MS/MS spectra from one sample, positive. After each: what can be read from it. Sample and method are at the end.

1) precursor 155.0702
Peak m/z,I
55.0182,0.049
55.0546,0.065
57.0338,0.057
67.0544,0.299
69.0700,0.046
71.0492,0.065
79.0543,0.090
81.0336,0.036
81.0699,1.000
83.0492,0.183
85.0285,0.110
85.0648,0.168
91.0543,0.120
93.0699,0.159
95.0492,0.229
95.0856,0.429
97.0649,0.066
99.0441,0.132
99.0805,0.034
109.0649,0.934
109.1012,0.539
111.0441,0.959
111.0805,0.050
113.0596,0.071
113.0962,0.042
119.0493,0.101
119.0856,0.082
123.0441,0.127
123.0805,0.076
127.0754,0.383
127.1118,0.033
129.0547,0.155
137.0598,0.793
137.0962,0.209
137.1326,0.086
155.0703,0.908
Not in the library, but it fragments like 2-(hydroxymethyl)benzoic acid (O=C(O)c1ccccc1CO) offset by +2.0157 = +H2. Ion C8H11O3+, neutral C8H10O3. Suggests two more hydrogens (a reduced form). The formula is firmer than the structure. It comes off at 719 s.
Peaks:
55.0182: C3H3O+
55.0546: C4H7+
57.0338: C3H5O+ loss of C5H6O2
67.0544: C5H7+ loss of C3H4O3
69.0700: C5H9+ loss of C3H2O3
71.0492: C4H7O+ loss of C4H4O2
79.0543: C6H7+ loss of C2H4O3
81.0336: C5H5O+ loss of C3H6O2
81.0699: C6H9+ loss of C2H2O3
83.0492: C5H7O+ loss of C3H4O2
85.0285: C4H5O2+ loss of C4H6O
85.0648: C5H9O+ loss of C3H2O2
91.0543: C7H7+ loss of CH2O2 + H2O
93.0699: C7H9+ loss of CH2O3
95.0492: C6H7O+ loss of C2H4O2
97.0649: C6H9O+ loss of C2H2O2
99.0441: C5H7O2+ loss of C3H4O
99.0805: C6H11O+ loss of C2O2
109.0649: C7H9O+ loss of CH2O2
111.0441: C6H7O2+ loss of C2H4O
111.0805: C7H11O+ loss of CO2
113.0596: C6H9O2+ loss of C2H2O
123.0441: C7H7O2+ loss of CH4O
127.0754: C7H11O2+ loss of CO
137.0598: C8H9O2+ loss of H2O
155.0703: C8H11O3+ precursor

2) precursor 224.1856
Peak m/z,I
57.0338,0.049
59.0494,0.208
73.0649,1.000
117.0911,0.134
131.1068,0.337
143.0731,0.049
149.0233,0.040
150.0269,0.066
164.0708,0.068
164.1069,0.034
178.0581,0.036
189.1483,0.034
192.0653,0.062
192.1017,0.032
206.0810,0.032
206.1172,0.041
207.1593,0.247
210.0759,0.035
C10H26NO4+; most likely C10H22O4 as [M+NH4]+. No structure assigned. Likely class: Organooxygen compounds. It comes off at 720 s.
Peaks:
57.0338: C3H5O+
59.0494: C3H7O+
73.0649: C4H9O+
117.0911: C6H13O2+
131.1068: C7H15O2+ loss of C3H11NO2
207.1593: C10H23O4+ loss of NH3

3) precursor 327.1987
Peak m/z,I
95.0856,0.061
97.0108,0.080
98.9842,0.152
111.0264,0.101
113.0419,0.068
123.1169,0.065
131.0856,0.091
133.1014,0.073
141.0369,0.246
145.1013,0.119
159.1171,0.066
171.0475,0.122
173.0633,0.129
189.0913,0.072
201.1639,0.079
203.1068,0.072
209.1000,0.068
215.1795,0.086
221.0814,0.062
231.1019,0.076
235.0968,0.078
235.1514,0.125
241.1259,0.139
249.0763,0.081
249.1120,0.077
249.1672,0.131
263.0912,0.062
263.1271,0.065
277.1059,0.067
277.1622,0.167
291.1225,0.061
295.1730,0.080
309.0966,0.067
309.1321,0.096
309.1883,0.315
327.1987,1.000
Precursor ion composition C18H31O3S+; no structure assigned. It comes off at 721 s.
Peaks:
95.0856: C7H11+
97.0108: C5H5S+
111.0264: C6H7S+
113.0419: C6H9S+
123.1169: C9H15+
131.0856: C10H11+
133.1014: C10H13+
141.0369: C7H9OS+
145.1013: C11H13+
159.1171: C12H15+
171.0475: C8H11O2S+
173.0633: C8H13O2S+
201.1639: C15H21+
209.1000: C12H17OS+
215.1795: C16H23+
235.1514: C15H23S+ loss of C3H8O3
241.1259: C13H21O2S+ loss of C5H10O
249.1672: C16H25S+ loss of C2H6O3
277.1622: C17H25OS+ loss of CH6O2
295.1730: C17H27O2S+ loss of CH4O
309.1883: C18H29O2S+ loss of H2O
327.1987: C18H31O3S+ precursor

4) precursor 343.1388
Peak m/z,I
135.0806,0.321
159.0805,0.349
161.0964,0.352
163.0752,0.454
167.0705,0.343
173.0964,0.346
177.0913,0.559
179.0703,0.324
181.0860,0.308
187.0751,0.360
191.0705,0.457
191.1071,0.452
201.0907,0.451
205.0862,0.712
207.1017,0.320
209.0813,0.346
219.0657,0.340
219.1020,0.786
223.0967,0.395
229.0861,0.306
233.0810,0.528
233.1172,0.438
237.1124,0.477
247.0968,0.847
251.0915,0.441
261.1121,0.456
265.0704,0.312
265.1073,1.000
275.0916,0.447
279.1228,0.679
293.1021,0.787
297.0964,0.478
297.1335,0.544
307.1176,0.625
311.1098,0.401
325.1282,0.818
C16H23O8+; most likely C16H22O8 as [M+H]+. No structure assigned. It comes off at 722 s.
Peaks:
135.0806: C9H11O+
159.0805: C11H11O+
161.0964: C11H13O+
163.0752: C10H11O2+
167.0705: C9H11O3+
173.0964: C12H13O+
177.0913: C11H13O2+
179.0703: C10H11O3+
181.0860: C10H13O3+
187.0751: C12H11O2+
191.0705: C11H11O3+
191.1071: C12H15O2+
201.0907: C13H13O2+
205.0862: C12H13O3+
207.1017: C12H15O3+
209.0813: C11H13O4+
219.1020: C13H15O3+
223.0967: C12H15O4+
229.0861: C14H13O3+
233.0810: C13H13O4+
233.1172: C14H17O3+
237.1124: C13H17O4+
247.0968: C14H15O4+ loss of C2H8O4
251.0915: C13H15O5+ loss of C3H8O3
261.1121: C15H17O4+ loss of CH6O4
265.0704: C13H13O6+ loss of C3H10O2
265.1073: C14H17O5+ loss of C2H6O3
275.0916: C15H15O5+ loss of CH8O3
279.1228: C15H19O5+ loss of CH2O2 + H2O
293.1021: C15H17O6+ loss of CH6O2
297.0964: C14H17O7+ loss of C2H6O
297.1335: C15H21O6+ loss of CH2O2
307.1176: C16H19O6+ loss of 2 H2O
325.1282: C16H21O7+ loss of H2O

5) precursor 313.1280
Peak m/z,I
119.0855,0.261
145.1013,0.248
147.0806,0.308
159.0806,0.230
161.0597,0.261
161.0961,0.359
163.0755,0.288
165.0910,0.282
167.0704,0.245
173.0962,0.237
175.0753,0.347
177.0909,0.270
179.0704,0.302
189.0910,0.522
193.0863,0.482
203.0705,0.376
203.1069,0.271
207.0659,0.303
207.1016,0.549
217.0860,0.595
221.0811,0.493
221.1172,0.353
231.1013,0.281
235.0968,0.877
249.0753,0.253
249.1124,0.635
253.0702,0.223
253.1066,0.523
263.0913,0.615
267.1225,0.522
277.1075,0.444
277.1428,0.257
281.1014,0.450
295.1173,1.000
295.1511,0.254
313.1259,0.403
C15H21O7+; most likely C15H20O7 as [M+H]+. No structure assigned. It comes off at 727 s.
Peaks:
119.0855: C9H11+
145.1013: C11H13+
147.0806: C10H11O+
159.0806: C11H11O+
161.0597: C10H9O2+
161.0961: C11H13O+
163.0755: C10H11O2+
165.0910: C10H13O2+
167.0704: C9H11O3+
173.0962: C12H13O+
175.0753: C11H11O2+
177.0909: C11H13O2+
179.0704: C10H11O3+
189.0910: C12H13O2+
193.0863: C11H13O3+
203.0705: C12H11O3+
203.1069: C13H15O2+
207.0659: C11H11O4+
207.1016: C12H15O3+
217.0860: C13H13O3+ loss of C2H8O4
221.0811: C12H13O4+ loss of C3H8O3
221.1172: C13H17O3+ loss of C2H4O4
231.1013: C14H15O3+ loss of CH6O4
235.0968: C13H15O4+ loss of C2H6O3
249.0753: C13H13O5+ loss of C2H8O2
249.1124: C14H17O4+ loss of CH2O2 + H2O
253.0702: C12H13O6+ loss of C3H8O
253.1066: C13H17O5+ loss of C2H4O2
263.0913: C14H15O5+ loss of CH6O2
267.1225: C14H19O5+ loss of CH2O2
277.1075: C15H17O5+ loss of 2 H2O
281.1014: C14H17O6+ loss of CH4O
295.1173: C15H19O6+ loss of H2O
313.1259: C15H21O7+ precursor

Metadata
Source given for the study: environmental samples
Sample metadata: material: algae extract 45% in marine DOM; extract: PPL solid-phase extraction; method: laboratory 24
Dataset: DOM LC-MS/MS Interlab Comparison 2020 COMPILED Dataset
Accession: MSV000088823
